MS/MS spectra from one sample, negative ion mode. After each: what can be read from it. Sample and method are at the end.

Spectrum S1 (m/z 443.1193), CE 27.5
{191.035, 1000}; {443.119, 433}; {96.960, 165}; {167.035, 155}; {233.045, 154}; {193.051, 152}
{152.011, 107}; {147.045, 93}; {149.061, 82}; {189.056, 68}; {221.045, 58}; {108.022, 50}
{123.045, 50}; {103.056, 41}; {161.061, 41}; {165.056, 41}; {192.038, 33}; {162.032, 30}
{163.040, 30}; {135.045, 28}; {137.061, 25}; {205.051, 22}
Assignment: Likely formula C19H24O12 ([M-H]-, ion C19H23O12-). (p = 0.76).
Annotated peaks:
m/z 443.119 precursor
m/z 233.045 C12H9O5-
m/z 221.045 C11H9O5-
m/z 193.051 C10H9O4-
m/z 191.035 C10H7O4-
m/z 189.056 C11H9O3-
m/z 167.035 C8H7O4-
m/z 165.056 C9H9O3-
m/z 161.061 C10H9O2-
m/z 152.011 C7H4O4-•
m/z 149.061 C9H9O2-
m/z 147.045 C9H7O2-
m/z 123.045 C7H7O2-
m/z 103.056 C8H7-

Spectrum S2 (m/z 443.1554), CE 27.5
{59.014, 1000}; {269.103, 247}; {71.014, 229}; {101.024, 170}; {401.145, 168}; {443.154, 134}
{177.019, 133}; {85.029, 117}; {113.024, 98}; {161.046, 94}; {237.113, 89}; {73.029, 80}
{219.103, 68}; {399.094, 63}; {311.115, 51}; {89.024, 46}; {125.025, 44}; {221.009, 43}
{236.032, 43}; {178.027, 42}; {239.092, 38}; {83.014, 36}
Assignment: Likely formula C20H28O11 ([M-H]-, ion C20H27O11-). Class: Organooxygen compounds. (p = 0.96).
Annotated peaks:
m/z 443.154 precursor
m/z 401.145 C18H25O10- loss of C2H2O
m/z 399.094 C17H19O11- loss of C3H8
m/z 311.115 C15H19O7-
m/z 269.103 C13H17O6-
m/z 237.113 C13H17O4-
m/z 219.103 C13H15O3-
m/z 177.019 C9H5O4-
m/z 161.046 C6H9O5-
m/z 125.025 C6H5O3-
m/z 113.024 C5H5O3-
m/z 101.024 C4H5O3-
m/z 89.024 C3H5O3-
m/z 85.029 C4H5O2-
m/z 73.029 C3H5O2-
m/z 71.014 C3H3O2-
m/z 59.014 C2H3O2-

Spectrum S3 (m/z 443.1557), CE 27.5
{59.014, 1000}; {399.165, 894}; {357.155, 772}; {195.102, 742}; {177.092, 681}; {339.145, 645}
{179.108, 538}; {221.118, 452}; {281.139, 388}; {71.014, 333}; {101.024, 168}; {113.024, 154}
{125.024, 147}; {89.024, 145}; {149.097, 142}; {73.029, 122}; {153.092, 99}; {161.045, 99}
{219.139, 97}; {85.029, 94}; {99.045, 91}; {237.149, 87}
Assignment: Likely formula C20H28O11 ([M-H]-, ion C20H27O11-). (p = 0.99).
Annotated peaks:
m/z 399.165 C19H27O9- loss of CO2
m/z 357.155 C17H25O8- loss of C3H2O3
m/z 339.145 C17H23O7-
m/z 237.149 C14H21O3-
m/z 221.118 C13H17O3-
m/z 219.139 C14H19O2-
m/z 195.102 C11H15O3-
m/z 179.108 C11H15O2-
m/z 177.092 C11H13O2-
m/z 161.045 C6H9O5-
m/z 153.092 C9H13O2-
m/z 149.097 C10H13O-
m/z 125.024 C6H5O3-
m/z 113.024 C5H5O3-
m/z 101.024 C4H5O3-
m/z 99.045 C5H7O2-
m/z 89.024 C3H5O3-
m/z 85.029 C4H5O2-
m/z 73.029 C3H5O2-
m/z 71.014 C3H3O2-
m/z 59.014 C2H3O2-

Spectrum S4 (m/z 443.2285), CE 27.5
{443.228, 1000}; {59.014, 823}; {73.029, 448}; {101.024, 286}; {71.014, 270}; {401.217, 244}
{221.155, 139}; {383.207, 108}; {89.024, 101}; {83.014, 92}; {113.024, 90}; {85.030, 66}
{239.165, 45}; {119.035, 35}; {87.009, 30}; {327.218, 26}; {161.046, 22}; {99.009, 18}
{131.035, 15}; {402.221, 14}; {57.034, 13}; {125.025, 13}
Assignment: Ion formula C22H35O9-; adduct and structure open. (p = 1.00).
Annotated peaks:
m/z 443.228 precursor
m/z 401.217 C20H33O8- loss of C2H2O
m/z 383.207 C20H31O7- loss of C2H4O2
m/z 239.165 C14H23O3-
m/z 221.155 C14H21O2-
m/z 119.035 C4H7O4-
m/z 113.024 C5H5O3-
m/z 101.024 C4H5O3-
m/z 89.024 C3H5O3-
m/z 85.030 C4H5O2-
m/z 83.014 C4H3O2-
m/z 73.029 C3H5O2-
m/z 71.014 C3H3O2-
m/z 59.014 C2H3O2-

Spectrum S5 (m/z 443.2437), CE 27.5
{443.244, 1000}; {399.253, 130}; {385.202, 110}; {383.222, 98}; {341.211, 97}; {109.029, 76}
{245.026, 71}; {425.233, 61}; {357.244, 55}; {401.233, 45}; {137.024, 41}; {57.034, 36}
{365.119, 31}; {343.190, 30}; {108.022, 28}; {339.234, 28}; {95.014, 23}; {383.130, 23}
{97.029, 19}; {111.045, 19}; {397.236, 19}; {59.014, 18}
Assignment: Ion formula C26H35O6-; adduct and structure open. (p = 1.00).
Annotated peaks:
m/z 443.244 precursor
m/z 425.233 C26H33O5- loss of H2O
m/z 401.233 C24H33O5- loss of C2H2O
m/z 399.253 C25H35O4- loss of CO2
m/z 385.202 C23H29O5- loss of C3H6O
m/z 383.222 C24H31O4- loss of C2H4O2
m/z 357.244 C23H33O3- loss of C3H2O3
m/z 341.211 C22H29O3-
m/z 339.234 C23H31O2-
m/z 137.024 C7H5O3-
m/z 111.045 C6H7O2-
m/z 109.029 C6H5O2-
m/z 108.022 C6H4O2-•
m/z 97.029 C5H5O2-
m/z 95.014 C5H3O2-
m/z 59.014 C2H3O2-
m/z 57.034 C3H5O-

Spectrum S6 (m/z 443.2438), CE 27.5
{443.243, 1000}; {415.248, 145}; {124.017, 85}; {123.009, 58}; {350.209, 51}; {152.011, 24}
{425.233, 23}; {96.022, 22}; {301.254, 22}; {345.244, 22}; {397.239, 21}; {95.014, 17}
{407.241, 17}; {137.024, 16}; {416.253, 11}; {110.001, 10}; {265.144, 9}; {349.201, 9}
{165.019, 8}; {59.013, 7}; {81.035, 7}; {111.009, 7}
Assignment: Ion formula C26H35O6-; adduct and structure open. (p = 1.00).
Annotated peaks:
m/z 443.243 precursor
m/z 425.233 C26H33O5- loss of H2O
m/z 415.248 C25H35O5- loss of CO
m/z 397.239 C25H33O4- loss of CH2O2
m/z 350.209 C20H30O5-•
m/z 345.244 C22H33O3- loss of C4H2O3
m/z 265.144 C15H21O4-
m/z 165.019 C8H5O4-
m/z 152.011 C7H4O4-•
m/z 137.024 C7H5O3-
m/z 124.017 C6H4O3-•
m/z 111.009 C5H3O3-
m/z 96.022 C5H4O2-•
m/z 95.014 C5H3O2-
m/z 81.035 C5H5O-
m/z 59.013 C2H3O2-

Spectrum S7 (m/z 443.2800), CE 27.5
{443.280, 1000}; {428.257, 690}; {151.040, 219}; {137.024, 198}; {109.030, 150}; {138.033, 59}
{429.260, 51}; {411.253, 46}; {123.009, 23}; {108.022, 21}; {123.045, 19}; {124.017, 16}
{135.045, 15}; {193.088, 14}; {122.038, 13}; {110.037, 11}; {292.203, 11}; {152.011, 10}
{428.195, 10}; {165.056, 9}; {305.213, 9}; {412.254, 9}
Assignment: Likely formula C27H40O5 ([M-H]-, ion C27H39O5-). (p = 0.99).
Chance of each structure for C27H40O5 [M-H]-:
COc1cc(O)cc(CCCCCCCCCCCCCCc2cc(O)cc(O)c2)c1O (in silico) (8%)
COc1c(O)cc(O)cc1CCCCCCCCCCCCCCc1cc(O)cc(O)c1 (in silico) (4%)
COc1cc(CCCCCCCCCCCCCCc2cc(O)cc(O)c2)cc(O)c1O (in silico) (3%)
something else (85%)
Annotated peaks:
m/z 443.280 precursor
m/z 428.257 C26H36O5-•
m/z 411.253 C26H35O4- loss of CH4O
m/z 151.040 C8H7O3-
m/z 137.024 C7H5O3-
m/z 109.030 C6H5O2-

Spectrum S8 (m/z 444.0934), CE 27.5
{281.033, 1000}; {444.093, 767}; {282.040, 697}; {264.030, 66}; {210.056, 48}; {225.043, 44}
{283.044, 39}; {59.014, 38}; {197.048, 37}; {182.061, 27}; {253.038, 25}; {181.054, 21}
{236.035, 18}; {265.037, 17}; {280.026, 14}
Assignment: Likely formula C21H19NO10 ([M-H]-, ion C21H18NO10-). (p = 0.99).
Annotated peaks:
m/z 444.093 precursor
m/z 282.040 C15H8NO5-
m/z 210.056 C13H8NO2-

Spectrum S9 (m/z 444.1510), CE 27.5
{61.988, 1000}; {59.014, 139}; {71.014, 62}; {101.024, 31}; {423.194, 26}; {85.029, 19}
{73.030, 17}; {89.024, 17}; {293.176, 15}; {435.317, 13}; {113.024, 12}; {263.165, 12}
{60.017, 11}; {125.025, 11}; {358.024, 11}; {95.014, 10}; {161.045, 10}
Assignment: Precursor ion composition C19H26NO11-; no structure assigned.
Annotated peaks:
m/z 71.014 C3H3O2-
m/z 59.014 C2H3O2-

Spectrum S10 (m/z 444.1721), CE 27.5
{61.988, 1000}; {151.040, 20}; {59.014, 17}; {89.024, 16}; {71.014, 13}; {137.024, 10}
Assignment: The ion is best explained as C16H30NO13-.

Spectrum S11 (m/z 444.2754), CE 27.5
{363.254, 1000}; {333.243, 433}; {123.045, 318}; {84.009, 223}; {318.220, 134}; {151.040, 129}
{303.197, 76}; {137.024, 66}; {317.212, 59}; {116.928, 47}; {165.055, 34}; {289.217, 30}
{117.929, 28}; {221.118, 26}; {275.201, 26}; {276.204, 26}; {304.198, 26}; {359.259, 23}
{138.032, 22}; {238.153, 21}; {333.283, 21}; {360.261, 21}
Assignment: Tentative composition C26H38NO5-. (p = 0.84).
Annotated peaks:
m/z 363.254 C22H35O4- loss of C4H3NO
m/z 333.243 C21H33O3-
m/z 318.220 C20H30O3-•
m/z 317.212 C20H29O3-
m/z 303.197 C19H27O3-
m/z 151.040 C8H7O3-
m/z 137.024 C7H5O3-
m/z 123.045 C7H7O2-
m/z 84.009 C3H2NO2-

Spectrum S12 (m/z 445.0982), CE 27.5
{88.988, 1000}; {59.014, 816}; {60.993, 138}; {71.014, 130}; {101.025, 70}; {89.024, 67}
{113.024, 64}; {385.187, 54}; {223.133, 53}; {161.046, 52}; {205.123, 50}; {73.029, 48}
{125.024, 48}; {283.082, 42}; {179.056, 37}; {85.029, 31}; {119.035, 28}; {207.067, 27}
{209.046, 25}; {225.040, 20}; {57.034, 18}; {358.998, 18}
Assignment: Tentative composition C18H21O13-. (p = 0.74).
Annotated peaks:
m/z 283.082 C13H15O7-
m/z 205.123 C13H17O2-
m/z 161.046 C6H9O5-
m/z 125.024 C6H5O3-
m/z 113.024 C5H5O3-
m/z 101.025 C4H5O3-
m/z 89.024 C3H5O3-
m/z 88.988 C2HO4-
m/z 73.029 C3H5O2-
m/z 71.014 C3H3O2-
m/z 60.993 CHO3-
m/z 59.014 C2H3O2-

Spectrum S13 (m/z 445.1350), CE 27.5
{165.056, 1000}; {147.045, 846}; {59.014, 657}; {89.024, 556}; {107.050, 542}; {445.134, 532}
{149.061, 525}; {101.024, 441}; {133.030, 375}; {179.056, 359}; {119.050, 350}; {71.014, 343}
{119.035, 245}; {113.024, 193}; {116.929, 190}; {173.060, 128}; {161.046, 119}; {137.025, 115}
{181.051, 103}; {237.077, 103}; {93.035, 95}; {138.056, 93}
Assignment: Likely formula C19H26O12 ([M-H]-, ion C19H25O12-). (p = 0.99).
Chance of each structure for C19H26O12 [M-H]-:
O=C(c1ccccc1)C1(OC2(CO)OC(CO)C(O)C2O)OC(CO)C(O)C(O)C1O (15%)
O=Cc1ccccc1C1(OC2(CO)OC(CO)C(O)C2O)OC(CO)C(O)C(O)C1O (4%)
O=C(c1ccccc1)C1(O)OC(CO)C(OC2OC(CO)C(O)C(O)C2O)C(O)C1O (4%)
O=C(Cc1ccc(O)cc1)C1OC(OC2(CO)OC(CO)C(O)C2O)C(O)C(O)C1O (in silico) (3%)
something else (74%)
Annotated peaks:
m/z 445.134 precursor
m/z 237.077 C12H13O5-
m/z 181.051 C9H9O4-
m/z 179.056 C6H11O6-
m/z 173.060 C11H9O2-
m/z 165.056 C9H9O3-
m/z 161.046 C6H9O5-
m/z 149.061 C9H9O2-
m/z 147.045 C9H7O2-
m/z 137.025 C7H5O3-
m/z 133.030 C8H5O2-
m/z 119.050 C8H7O-
m/z 119.035 C4H7O4-
m/z 113.024 C5H5O3-
m/z 107.050 C7H7O-
m/z 101.024 C4H5O3-
m/z 93.035 C6H5O-
m/z 89.024 C3H5O3-
m/z 71.014 C3H3O2-
m/z 59.014 C2H3O2-

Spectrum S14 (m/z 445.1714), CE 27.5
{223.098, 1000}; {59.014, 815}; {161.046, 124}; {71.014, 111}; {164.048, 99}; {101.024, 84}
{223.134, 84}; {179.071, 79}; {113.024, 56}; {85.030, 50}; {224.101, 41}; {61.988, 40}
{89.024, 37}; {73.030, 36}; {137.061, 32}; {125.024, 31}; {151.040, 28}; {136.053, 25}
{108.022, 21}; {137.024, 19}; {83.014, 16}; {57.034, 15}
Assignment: Ion formula C20H29O11-; adduct and structure open. (p = 0.99).
Annotated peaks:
m/z 223.134 C13H19O3-
m/z 223.098 C12H15O4-
m/z 179.071 C10H11O3-
m/z 161.046 C6H9O5-
m/z 113.024 C5H5O3-
m/z 101.024 C4H5O3-
m/z 85.030 C4H5O2-
m/z 71.014 C3H3O2-
m/z 59.014 C2H3O2-

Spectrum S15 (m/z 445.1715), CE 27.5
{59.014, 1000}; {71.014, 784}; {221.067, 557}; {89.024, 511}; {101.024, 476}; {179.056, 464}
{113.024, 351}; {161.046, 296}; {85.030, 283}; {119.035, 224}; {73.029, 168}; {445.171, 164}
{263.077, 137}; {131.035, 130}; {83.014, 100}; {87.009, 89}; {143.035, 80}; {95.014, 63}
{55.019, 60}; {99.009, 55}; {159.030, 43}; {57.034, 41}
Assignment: Likely formula C20H30O11 ([M-H]-, ion C20H29O11-). (p = 0.99).
Annotated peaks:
m/z 445.171 precursor
m/z 263.077 C10H15O8-
m/z 221.067 C8H13O7-
m/z 179.056 C6H11O6-
m/z 161.046 C6H9O5-
m/z 159.030 C6H7O5-
m/z 143.035 C6H7O4-
m/z 131.035 C5H7O4-
m/z 119.035 C4H7O4-
m/z 113.024 C5H5O3-
m/z 101.024 C4H5O3-
m/z 99.009 C4H3O3-
m/z 95.014 C5H3O2-
m/z 89.024 C3H5O3-
m/z 87.009 C3H3O3-
m/z 85.030 C4H5O2-
m/z 83.014 C4H3O2-
m/z 73.029 C3H5O2-
m/z 71.014 C3H3O2-
m/z 59.014 C2H3O2-
m/z 57.034 C3H5O-
m/z 55.019 C3H3O-

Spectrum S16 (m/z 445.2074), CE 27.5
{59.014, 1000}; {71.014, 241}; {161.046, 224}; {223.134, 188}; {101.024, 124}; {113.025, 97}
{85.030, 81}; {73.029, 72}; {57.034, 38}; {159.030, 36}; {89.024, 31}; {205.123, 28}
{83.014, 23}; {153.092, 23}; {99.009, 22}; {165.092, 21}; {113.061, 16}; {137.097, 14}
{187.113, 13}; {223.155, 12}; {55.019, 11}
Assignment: Ion formula C21H33O10-; adduct and structure open. (p = 0.99).
Annotated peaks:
m/z 223.134 C13H19O3-
m/z 161.046 C6H9O5-
m/z 113.025 C5H5O3-
m/z 101.024 C4H5O3-
m/z 85.030 C4H5O2-
m/z 73.029 C3H5O2-
m/z 71.014 C3H3O2-
m/z 59.014 C2H3O2-

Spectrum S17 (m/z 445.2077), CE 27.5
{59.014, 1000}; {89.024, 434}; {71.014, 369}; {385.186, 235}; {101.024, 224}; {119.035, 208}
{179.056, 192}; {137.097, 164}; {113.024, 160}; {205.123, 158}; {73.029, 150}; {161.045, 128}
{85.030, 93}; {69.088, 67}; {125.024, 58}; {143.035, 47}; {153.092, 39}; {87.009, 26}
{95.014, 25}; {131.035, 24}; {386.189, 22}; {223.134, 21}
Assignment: Ion formula C21H33O10-; adduct and structure open. (p = 0.99).
Annotated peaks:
m/z 385.186 C19H29O8- loss of C2H4O2
m/z 205.123 C13H17O2-
m/z 179.056 C6H11O6-
m/z 161.045 C6H9O5-
m/z 143.035 C6H7O4-
m/z 137.097 C9H13O-
m/z 125.024 C6H5O3-
m/z 119.035 C4H7O4-
m/z 113.024 C5H5O3-
m/z 101.024 C4H5O3-
m/z 89.024 C3H5O3-
m/z 85.030 C4H5O2-
m/z 73.029 C3H5O2-
m/z 71.014 C3H3O2-
m/z 59.014 C2H3O2-

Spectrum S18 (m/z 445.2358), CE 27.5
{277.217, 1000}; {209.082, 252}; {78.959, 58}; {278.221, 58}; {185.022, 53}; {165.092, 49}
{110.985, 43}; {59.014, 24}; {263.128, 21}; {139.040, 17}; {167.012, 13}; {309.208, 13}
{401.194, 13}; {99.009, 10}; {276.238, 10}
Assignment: Likely formula C22H39O7P ([M-H]-, ion C22H38O7P-). (p = 0.96).
Chance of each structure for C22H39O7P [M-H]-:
CCC=CCC=CCC=CCCCCCCCC(=O)OCC(O)COP(=O)(O)OC (in silico) (13%)
CCC=CCC=CCC=CCCCCCCCC(=O)OC(CO)COP(=O)(O)OC (in silico) (4%)
something else (83%)
Annotated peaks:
m/z 277.217 C18H29O2-
m/z 209.082 C11H13O4-
m/z 185.022 C4H10O6P-
m/z 165.092 C10H13O2-
m/z 110.985 CH4O4P-
m/z 78.959 O3P-

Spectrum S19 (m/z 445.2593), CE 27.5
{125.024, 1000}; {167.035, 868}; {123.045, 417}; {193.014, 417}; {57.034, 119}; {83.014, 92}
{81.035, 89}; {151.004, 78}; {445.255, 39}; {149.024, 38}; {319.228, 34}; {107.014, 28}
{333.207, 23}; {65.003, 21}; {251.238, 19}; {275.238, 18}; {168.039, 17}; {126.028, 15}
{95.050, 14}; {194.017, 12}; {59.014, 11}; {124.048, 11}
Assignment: Likely formula C26H38O6 ([M-H]-, ion C26H37O6-). (p = 1.00).
Annotated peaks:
m/z 445.255 precursor
m/z 193.014 C9H5O5-
m/z 167.035 C8H7O4-
m/z 125.024 C6H5O3-
m/z 123.045 C7H7O2-
m/z 83.014 C4H3O2-
m/z 81.035 C5H5O-
m/z 57.034 C3H5O-

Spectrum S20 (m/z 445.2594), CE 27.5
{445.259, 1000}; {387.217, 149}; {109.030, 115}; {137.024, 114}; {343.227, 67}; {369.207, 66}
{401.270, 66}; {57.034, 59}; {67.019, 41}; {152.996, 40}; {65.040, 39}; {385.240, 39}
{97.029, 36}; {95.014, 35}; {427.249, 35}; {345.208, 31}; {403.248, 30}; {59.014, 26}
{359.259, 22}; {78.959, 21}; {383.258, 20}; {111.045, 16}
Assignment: Ion formula C26H37O6-; adduct and structure open. (p = 1.00).
Annotated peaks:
m/z 445.259 precursor
m/z 427.249 C26H35O5- loss of H2O
m/z 403.248 C24H35O5- loss of C2H2O
m/z 401.270 C25H37O4- loss of CO2
m/z 387.217 C23H31O5- loss of C3H6O
m/z 385.240 C24H33O4- loss of C2H4O2
m/z 383.258 C25H35O3- loss of CH2O3
m/z 369.207 C23H29O4- loss of C3H8O2
m/z 359.259 C23H35O3- loss of C3H2O3
m/z 345.208 C21H29O4-
m/z 343.227 C22H31O3-
m/z 137.024 C7H5O3-
m/z 111.045 C6H7O2-
m/z 109.030 C6H5O2-
m/z 97.029 C5H5O2-
m/z 95.014 C5H3O2-
m/z 67.019 C4H3O-
m/z 65.040 C5H5-
m/z 59.014 C2H3O2-
m/z 57.034 C3H5O-

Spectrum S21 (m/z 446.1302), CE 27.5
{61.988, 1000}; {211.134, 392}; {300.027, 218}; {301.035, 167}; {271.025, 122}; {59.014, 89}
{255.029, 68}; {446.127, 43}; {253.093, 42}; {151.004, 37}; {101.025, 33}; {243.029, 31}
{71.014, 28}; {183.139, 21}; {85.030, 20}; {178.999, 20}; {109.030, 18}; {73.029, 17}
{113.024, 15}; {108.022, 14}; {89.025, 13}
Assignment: The ion is best explained as C18H24NO12-.
Annotated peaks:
m/z 446.127 precursor
m/z 301.035 C15H9O7-
m/z 300.027 C15H8O7-•
m/z 253.093 C9H17O8-
m/z 211.134 C12H19O3-
m/z 59.014 C2H3O2-

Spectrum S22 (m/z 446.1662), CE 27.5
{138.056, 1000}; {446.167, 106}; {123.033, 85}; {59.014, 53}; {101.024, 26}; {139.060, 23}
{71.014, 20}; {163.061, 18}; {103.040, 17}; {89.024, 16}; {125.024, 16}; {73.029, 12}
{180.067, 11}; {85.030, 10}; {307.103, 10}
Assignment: Likely formula C19H29NO11 ([M-H]-, ion C19H28NO11-). (p = 1.00).
Annotated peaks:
m/z 446.167 precursor
m/z 138.056 C7H8NO2-
m/z 59.014 C2H3O2-

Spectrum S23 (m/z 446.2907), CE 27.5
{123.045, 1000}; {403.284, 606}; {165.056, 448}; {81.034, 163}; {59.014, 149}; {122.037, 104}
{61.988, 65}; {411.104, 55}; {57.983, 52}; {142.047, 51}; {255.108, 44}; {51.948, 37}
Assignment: Tentative composition C26H40NO5-. (p = 0.81).
Annotated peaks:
m/z 403.284 C25H39O4- loss of HNCO
m/z 165.056 C9H9O3-
m/z 123.045 C7H7O2-
m/z 122.037 C7H6O2-•
m/z 81.034 C5H5O-
m/z 59.014 C2H3O2-

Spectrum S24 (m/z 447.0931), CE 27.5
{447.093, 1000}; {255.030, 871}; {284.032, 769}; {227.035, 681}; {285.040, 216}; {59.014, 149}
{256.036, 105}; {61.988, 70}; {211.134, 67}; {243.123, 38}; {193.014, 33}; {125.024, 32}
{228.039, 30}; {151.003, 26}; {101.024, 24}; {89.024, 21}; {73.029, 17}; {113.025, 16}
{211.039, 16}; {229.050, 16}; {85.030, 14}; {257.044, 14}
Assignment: C21H20O11, seen as [M-H]-. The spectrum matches Kaempferol-3-O-glucoside, O=c1c(OC2OC(CO)C(O)C(O)C2O)c(-c2ccc(O)cc2)oc2cc(O)cc(O)c12 (MSI level 2). No standard was run, so an isomer is possible.
Annotated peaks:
m/z 447.093 precursor
m/z 284.032 C15H8O6-•
m/z 229.050 C13H9O4-
m/z 227.035 C13H7O4-
m/z 211.039 C13H7O3-

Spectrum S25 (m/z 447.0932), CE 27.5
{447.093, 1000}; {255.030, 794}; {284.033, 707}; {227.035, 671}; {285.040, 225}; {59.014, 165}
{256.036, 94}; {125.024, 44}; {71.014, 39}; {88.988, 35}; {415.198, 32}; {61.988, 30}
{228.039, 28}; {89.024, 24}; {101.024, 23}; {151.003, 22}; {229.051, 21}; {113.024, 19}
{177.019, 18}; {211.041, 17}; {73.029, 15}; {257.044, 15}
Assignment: [M-H]- of Kaempferol-3-O-glucoside (C21H20O11); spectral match. O=c1c(OC2OC(CO)C(O)C(O)C2O)c(-c2ccc(O)cc2)oc2cc(O)cc(O)c12 No standard was run, so an isomer is possible.
Annotated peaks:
m/z 447.093 precursor
m/z 285.040 C15H9O6-
m/z 284.033 C15H8O6-•
m/z 229.051 C13H9O4-
m/z 227.035 C13H7O4-
m/z 211.041 C13H7O3-

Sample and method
Study organism: Ardisia japonica
Mass spectrometer: Q Exactive
Data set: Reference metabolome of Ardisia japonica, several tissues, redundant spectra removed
